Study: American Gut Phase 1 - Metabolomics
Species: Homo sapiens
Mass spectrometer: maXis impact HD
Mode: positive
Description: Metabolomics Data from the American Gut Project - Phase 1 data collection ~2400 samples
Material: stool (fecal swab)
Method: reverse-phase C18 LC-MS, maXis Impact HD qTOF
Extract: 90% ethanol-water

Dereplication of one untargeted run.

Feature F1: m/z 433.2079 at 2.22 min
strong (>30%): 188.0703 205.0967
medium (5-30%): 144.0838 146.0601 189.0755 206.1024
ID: Likely formula C21H28N4O6 ([M+H]+, ion C21H29N4O6+).
Peaks:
  m/z 205.0967 C11H13N2O2+
  m/z 188.0703 C11H10NO2+
  m/z 146.0601 C9H8NO+

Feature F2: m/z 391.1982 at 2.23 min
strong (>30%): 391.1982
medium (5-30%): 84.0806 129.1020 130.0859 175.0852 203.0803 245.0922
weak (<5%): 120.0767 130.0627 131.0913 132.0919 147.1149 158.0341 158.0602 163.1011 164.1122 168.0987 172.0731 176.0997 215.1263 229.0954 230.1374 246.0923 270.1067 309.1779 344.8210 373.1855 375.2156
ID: Likely formula C19H26N4O5 ([M+H]+, ion C19H27N4O5+). Class: Carboxylic acids and derivatives.
Peaks:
  m/z 391.1982 C19H27N4O5+ (precursor)
  m/z 373.1855 C19H25N4O4+ (H2O lost)
  m/z 270.1067 C11H16N3O5+ (C8H11N lost)
  m/z 246.0923 C17H12NO+ (C2H15N3O4 lost)
  m/z 245.0922 C13H13N2O3+ (C6H14N2O2 lost)
  m/z 230.1374 C11H20NO4+ (C8H7N3O lost)
  m/z 229.0954 C13H13N2O2+ (C6H14N2O3 lost)
  m/z 203.0803 C11H11N2O2+ (C8H16N2O3 lost)
  m/z 175.0852 C10H11N2O+
  m/z 158.0602 C10H8NO+
  m/z 130.0859 C6H12NO2+
  m/z 129.1020 C6H13N2O+
  m/z 120.0767 C3H10N3O2+
  m/z 84.0806 C5H10N+
Possible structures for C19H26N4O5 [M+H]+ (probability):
  0.19 NCCCCC(NC(=O)CC1NC(=O)C(Cc2ccccc2)NC1=O)C(=O)O (in silico)
  0.81 something else

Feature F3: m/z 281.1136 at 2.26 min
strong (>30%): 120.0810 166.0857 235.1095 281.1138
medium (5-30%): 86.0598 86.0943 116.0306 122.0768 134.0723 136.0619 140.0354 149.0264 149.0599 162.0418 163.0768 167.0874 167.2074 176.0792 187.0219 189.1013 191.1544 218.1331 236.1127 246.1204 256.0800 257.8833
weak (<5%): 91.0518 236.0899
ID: Likely formula C13H16N2O5 ([M+H]+, ion C13H17N2O5+). Class: Carboxylic acids and derivatives.
Peaks:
  m/z 281.1138 C13H17N2O5+ (precursor)
  m/z 236.0899 C12H14NO4+ (CH3NO lost)
  m/z 189.1013 C11H13N2O+ (C2H4O4 lost)
  m/z 166.0857 C9H12NO2+ (C4H5NO3 lost)
  m/z 149.0599 C9H9O2+ (C4H8N2O3 lost)
  m/z 136.0619 C7H8N2O+•
  m/z 120.0810 C8H10N+ (C5H7NO5 lost)
  m/z 86.0598 C4H8NO+ (C9H9NO4 lost)
Possible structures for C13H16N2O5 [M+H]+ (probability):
  0.30 Asp-Phe, NC(CC(=O)O)C(=O)NC(Cc1ccccc1)C(=O)O
  0.18 beta-aspartyl-phenylalanine, NC(CC(=O)NC(Cc1ccccc1)C(=O)O)C(=O)O
  0.04 H-phe-asp-oh, NC(Cc1ccccc1)C(=O)NC(CC(=O)O)C(=O)O
  0.48 something else

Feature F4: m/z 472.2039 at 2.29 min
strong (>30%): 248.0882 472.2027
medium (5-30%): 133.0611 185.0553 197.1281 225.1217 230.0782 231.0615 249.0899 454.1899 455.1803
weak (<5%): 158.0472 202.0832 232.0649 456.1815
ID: Likely formula C19H29N5O9 ([M+H]+, ion C19H30N5O9+).
Peaks:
  m/z 472.2027 C19H30N5O9+ (precursor)
  m/z 454.1899 C19H28N5O8+ (H2O lost)
  m/z 248.0882 C8H14N3O6+
  m/z 231.0615 C8H11N2O6+
  m/z 197.1281 C10H17N2O2+
  m/z 185.0553 C7H9N2O4+
  m/z 133.0611 C4H9N2O3+

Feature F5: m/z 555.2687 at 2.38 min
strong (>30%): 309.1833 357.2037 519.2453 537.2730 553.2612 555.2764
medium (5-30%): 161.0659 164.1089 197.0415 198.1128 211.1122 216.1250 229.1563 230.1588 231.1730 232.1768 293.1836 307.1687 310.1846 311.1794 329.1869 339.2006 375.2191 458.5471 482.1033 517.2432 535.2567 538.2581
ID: Unassigned.

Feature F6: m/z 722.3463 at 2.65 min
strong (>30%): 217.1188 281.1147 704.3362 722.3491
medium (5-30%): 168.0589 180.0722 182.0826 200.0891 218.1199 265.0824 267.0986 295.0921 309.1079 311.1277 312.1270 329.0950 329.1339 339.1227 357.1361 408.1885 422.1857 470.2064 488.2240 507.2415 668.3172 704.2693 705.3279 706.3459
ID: Formula only (level 4): C40H44FN7O5, [M+H]+.
Peaks:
  m/z 722.3491 C40H45FN7O5+ (precursor)
  m/z 704.3362 C40H43FN7O4+ (H2O lost)
  m/z 668.3172 C40H39FN7O2+ (3 H2O lost)

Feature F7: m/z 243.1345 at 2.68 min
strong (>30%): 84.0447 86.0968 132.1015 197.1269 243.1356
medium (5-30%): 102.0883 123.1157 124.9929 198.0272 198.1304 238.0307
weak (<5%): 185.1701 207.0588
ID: Composition C11H19N2O4+; not identified further.
Peaks:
  m/z 243.1356 C11H19N2O4+ (precursor)
  m/z 197.1269 C10H17N2O2+ (CH2O2 lost)
  m/z 132.1015 C6H14NO2+ (C5H5NO2 lost)
  m/z 123.1157 C9H15+ (C2H4N2O4 lost)
  m/z 86.0968 C5H12N+ (C6H7NO4 lost)
  m/z 84.0447 C4H6NO+ (C7H13NO3 lost)
Possible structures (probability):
  0.22 Pyroglutamylleucine, CC(C)CC(NC(=O)C1CCC(=O)N1)C(=O)O as [M+H]+
  0.11 CC(C)CC1NC(=O)C(CCC(=O)O)NC1=O as [M+H]+
  0.06 Glu-Leu, CC(C)CC(NC(=O)C(N)CCC(=O)O)C(=O)O as [M+H-H2O]+
  0.04 PyroglutamylIsoleucine, CCC(C)C(NC(=O)C1CCC(=O)N1)C(=O)O as [M+H]+
  0.57 something else

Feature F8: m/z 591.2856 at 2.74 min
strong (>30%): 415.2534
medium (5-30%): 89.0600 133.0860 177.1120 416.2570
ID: Likely formula C24H46O16 ([M+H]+, ion C24H47O16+).
Peaks:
  m/z 415.2534 C18H39O10+ (C6H8O6 lost)
  m/z 89.0600 C4H9O2+
Possible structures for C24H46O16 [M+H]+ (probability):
  0.20 O=C(O)C1OC(OCCOCCOCCOCCOCCOCCOCCOCCOCCO)C(O)C(O)C1O (in silico)
  0.80 something else

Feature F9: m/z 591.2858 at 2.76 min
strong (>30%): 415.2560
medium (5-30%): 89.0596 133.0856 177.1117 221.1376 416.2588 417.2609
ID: No annotation.

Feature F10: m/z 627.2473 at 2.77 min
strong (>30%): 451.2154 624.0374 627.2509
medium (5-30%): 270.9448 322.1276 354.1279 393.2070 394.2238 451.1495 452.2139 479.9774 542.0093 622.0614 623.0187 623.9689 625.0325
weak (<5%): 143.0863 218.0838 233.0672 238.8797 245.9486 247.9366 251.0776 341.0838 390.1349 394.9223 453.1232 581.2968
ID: No confident match or formula.

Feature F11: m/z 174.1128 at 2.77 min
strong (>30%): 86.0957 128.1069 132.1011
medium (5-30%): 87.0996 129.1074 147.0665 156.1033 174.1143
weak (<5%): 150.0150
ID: Neutral formula C8H15NO3 ([M+H]+); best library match N-acetyl-l-leucine, SMILES CC(=O)NC(CC(C)C)C(=O)O. No standard was run, so an isomer is possible.
Peaks:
  m/z 132.1011 C6H14NO2+ (C2H2O lost)
  m/z 128.1069 C7H14NO+ (CH2O2 lost)
  m/z 86.0957 C5H12N+ (C3H4O3 lost)

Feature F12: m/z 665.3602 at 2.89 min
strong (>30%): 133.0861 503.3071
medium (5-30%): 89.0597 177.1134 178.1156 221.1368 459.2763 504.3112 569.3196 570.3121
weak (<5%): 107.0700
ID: Composition C28H57O17+; not identified further. Another ion of the same compound would help confirm this.
Peaks:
  m/z 503.3071 C22H47O12+ (C6H10O5 lost)
  m/z 459.2763 C20H43O11+
  m/z 221.1368 C10H21O5+
  m/z 107.0700 C4H11O3+
  m/z 89.0597 C4H9O2+

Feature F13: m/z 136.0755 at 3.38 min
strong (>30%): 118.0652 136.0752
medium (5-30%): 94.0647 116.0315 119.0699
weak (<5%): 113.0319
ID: Composition C8H10NO+; not identified further.
Peaks:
  m/z 136.0752 C8H10NO+ (precursor)
  m/z 118.0652 C8H8N+ (H2O lost)
  m/z 94.0647 C6H8N+ (C2H2O lost)

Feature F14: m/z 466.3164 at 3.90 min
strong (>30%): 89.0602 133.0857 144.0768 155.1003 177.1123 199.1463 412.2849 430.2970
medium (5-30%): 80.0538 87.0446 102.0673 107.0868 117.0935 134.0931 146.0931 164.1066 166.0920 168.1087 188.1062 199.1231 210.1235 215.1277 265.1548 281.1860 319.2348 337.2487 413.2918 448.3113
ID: Composition C26H44NO6+; not identified further. Class: Steroids and steroid derivatives.
Peaks:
  m/z 430.2970 C26H40NO4+ (2 H2O lost)
  m/z 413.2918 C26H39NO3+•
  m/z 412.2849 C26H38NO3+ (3 H2O lost)
  m/z 215.1277 C11H19O4+
  m/z 210.1235 C12H18O3+•
  m/z 188.1062 C12H14NO+
  m/z 164.1066 C10H14NO+
  m/z 87.0446 C4H7O2+
Possible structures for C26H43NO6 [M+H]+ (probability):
  0.05 CC(CCC(=O)NCC(=O)O)C1CCC2C3(O)CCC4CC(O)CCC4(C)C3CC(O)C12C
  0.04 CC(CCC(=O)NCC(=O)O)C1CCC2C3CC(O)C4CC(O)CCC4(C)C3CC(O)C12C
  0.03 CC(CCC(=O)NCC(=O)O)C1CCC2C3CC(O)C4C(O)CCCC4(C)C3CC(O)C12C
  0.88 something else

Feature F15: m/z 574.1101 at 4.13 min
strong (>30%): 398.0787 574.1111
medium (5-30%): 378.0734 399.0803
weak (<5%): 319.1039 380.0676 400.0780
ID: Not annotated.

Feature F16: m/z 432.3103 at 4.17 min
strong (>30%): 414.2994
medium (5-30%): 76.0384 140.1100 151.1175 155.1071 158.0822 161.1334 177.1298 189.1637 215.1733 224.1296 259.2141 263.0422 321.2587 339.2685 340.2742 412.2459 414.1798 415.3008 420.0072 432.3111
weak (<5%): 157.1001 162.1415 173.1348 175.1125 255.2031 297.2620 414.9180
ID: Composition C26H42NO4+; not identified further.
Peaks:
  m/z 432.3111 C26H42NO4+ (precursor)
  m/z 414.2994 C26H40NO3+ (H2O lost)
  m/z 339.2685 C24H35O+ (C2H7NO3 lost)
  m/z 321.2587 C24H33+ (C2H9NO4 lost)
  m/z 189.1637 C14H21+
  m/z 157.1001 C12H13+
  m/z 155.1071 C9H15O2+
  m/z 76.0384 C2H6NO2+

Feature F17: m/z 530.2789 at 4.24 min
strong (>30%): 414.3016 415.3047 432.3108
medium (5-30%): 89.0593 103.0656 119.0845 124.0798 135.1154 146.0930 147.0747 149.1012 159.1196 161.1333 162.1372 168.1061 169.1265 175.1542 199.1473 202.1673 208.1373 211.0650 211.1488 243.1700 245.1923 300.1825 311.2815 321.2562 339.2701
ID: Likely formula C26H43NO8S ([M+H]+, ion C26H44NO8S+).
Peaks:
  m/z 432.3108 C26H42NO4+ (H2O4S lost)
  m/z 414.3016 C23H44NO3S+ (C3O5 lost)
  m/z 339.2701 C21H39OS+ (C5H5NO7 lost)
  m/z 321.2562 C24H33+
  m/z 245.1923 C14H29OS+
  m/z 211.1488 C16H19+
  m/z 208.1373 C9H22NO2S+
  m/z 199.1473 C15H19+
  m/z 159.1196 C9H19S+
  m/z 119.0845 C9H11+
  m/z 89.0593 C4H9O2+
Possible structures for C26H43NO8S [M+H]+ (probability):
  0.21 CC(CCC(=O)NCC(=O)O)C1CCC2C3C(O)CC4CC(OS(=O)(=O)O)CCC4(C)C3CCC12C
  0.08 glycochenodeoxycholic acid 7-sulfate, CC(CCC(=O)NCC(=O)O)C1CCC2C3C(OS(=O)(=O)O)CC4CC(O)CCC4(C)C3CCC12C
  0.05 glycodeoxycholic acid 3-sulfate, CC(CCC(=O)NCC(=O)O)C1CCC2C3CCC4CC(OS(=O)(=O)O)CCC4(C)C3CC(O)C12C
  0.66 something else

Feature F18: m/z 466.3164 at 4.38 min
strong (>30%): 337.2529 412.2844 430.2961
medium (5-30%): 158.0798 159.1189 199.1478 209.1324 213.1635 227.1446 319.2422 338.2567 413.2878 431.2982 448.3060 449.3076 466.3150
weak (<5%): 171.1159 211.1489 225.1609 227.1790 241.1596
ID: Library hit: glycocholic acid; C26H43NO6; [M+H]+; C1CC2C3C(O)CC4CC(O)CCC4(C)C3CC(O)C2(C)C1C(C)CCC(=O)NCC(=O)O.
Peaks:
  m/z 466.3150 C26H44NO6+ (precursor)
  m/z 448.3060 C26H42NO5+ (H2O lost)
  m/z 430.2961 C26H40NO4+ (2 H2O lost)
  m/z 412.2844 C26H38NO3+ (3 H2O lost)
  m/z 337.2529 C24H33O+ (C2H11NO5 lost)
  m/z 319.2422 C24H31+ (C2H13NO6 lost)
  m/z 241.1596 C17H21O+
  m/z 227.1790 C17H23+
  m/z 213.1635 C16H21+
  m/z 211.1489 C16H19+
  m/z 209.1324 C16H17+
  m/z 199.1478 C15H19+
  m/z 171.1159 C13H15+

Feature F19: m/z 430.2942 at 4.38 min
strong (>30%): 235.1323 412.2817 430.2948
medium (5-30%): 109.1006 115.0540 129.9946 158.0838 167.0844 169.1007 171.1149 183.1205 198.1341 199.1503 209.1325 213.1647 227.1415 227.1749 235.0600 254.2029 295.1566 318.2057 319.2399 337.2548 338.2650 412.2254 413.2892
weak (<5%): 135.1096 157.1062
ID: Composition C26H40NO4+; not identified further.
Peaks:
  m/z 430.2948 C26H40NO4+ (precursor)
  m/z 413.2892 C26H39NO3+•
  m/z 412.2817 C26H38NO3+ (H2O lost)
  m/z 319.2399 C24H31+ (C2H9NO4 lost)
  m/z 318.2057 C19H28NO3+ (C7H12O lost)
  m/z 235.1323 C14H19O3+ (C12H21NO lost)
  m/z 227.1415 C16H19O+
  m/z 209.1325 C16H17+
  m/z 169.1007 C13H13+
  m/z 167.0844 C13H11+
  m/z 115.0540 C9H7+
  m/z 109.1006 C8H13+

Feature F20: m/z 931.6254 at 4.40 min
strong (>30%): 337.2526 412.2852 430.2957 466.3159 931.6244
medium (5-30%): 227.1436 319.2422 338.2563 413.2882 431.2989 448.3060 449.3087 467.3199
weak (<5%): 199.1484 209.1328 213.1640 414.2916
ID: Composition C52H87N2O12+; not identified further.
Peaks:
  m/z 931.6244 C52H87N2O12+ (precursor)
  m/z 466.3159 C26H44NO6+
  m/z 448.3060 C26H42NO5+
  m/z 430.2957 C26H40NO4+
  m/z 412.2852 C26H38NO3+
  m/z 337.2526 C24H33O+
  m/z 319.2422 C24H31+
  m/z 227.1436 C16H19O+
  m/z 213.1640 C16H21+
  m/z 209.1328 C16H17+
  m/z 199.1484 C15H19+

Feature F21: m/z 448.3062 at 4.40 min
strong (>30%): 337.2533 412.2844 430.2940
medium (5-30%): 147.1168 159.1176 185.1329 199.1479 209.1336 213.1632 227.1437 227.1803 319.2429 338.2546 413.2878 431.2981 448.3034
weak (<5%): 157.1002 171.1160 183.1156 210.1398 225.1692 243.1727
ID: Composition C26H42NO5+; not identified further. Co-elutes with F18, which gives this ion as a fragment: possibly formed in the source.
Peaks:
  m/z 448.3034 C26H42NO5+ (precursor)
  m/z 430.2940 C26H40NO4+ (H2O lost)
  m/z 412.2844 C26H38NO3+ (2 H2O lost)
  m/z 337.2533 C24H33O+ (C2H9NO4 lost)
  m/z 319.2429 C24H31+ (C2H11NO5 lost)
  m/z 243.1727 C17H23O+
  m/z 227.1803 C17H23+
  m/z 227.1437 C16H19O+
  m/z 213.1632 C16H21+
  m/z 199.1479 C15H19+
  m/z 185.1329 C14H17+
  m/z 183.1156 C14H15+
  m/z 171.1160 C13H15+
  m/z 157.1002 C12H13+
  m/z 147.1168 C11H15+

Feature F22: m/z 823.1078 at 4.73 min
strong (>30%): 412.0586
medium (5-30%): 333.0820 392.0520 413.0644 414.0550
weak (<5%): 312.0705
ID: Composition C34H25F6N6O8S2+; not identified further. Class: Azoles.
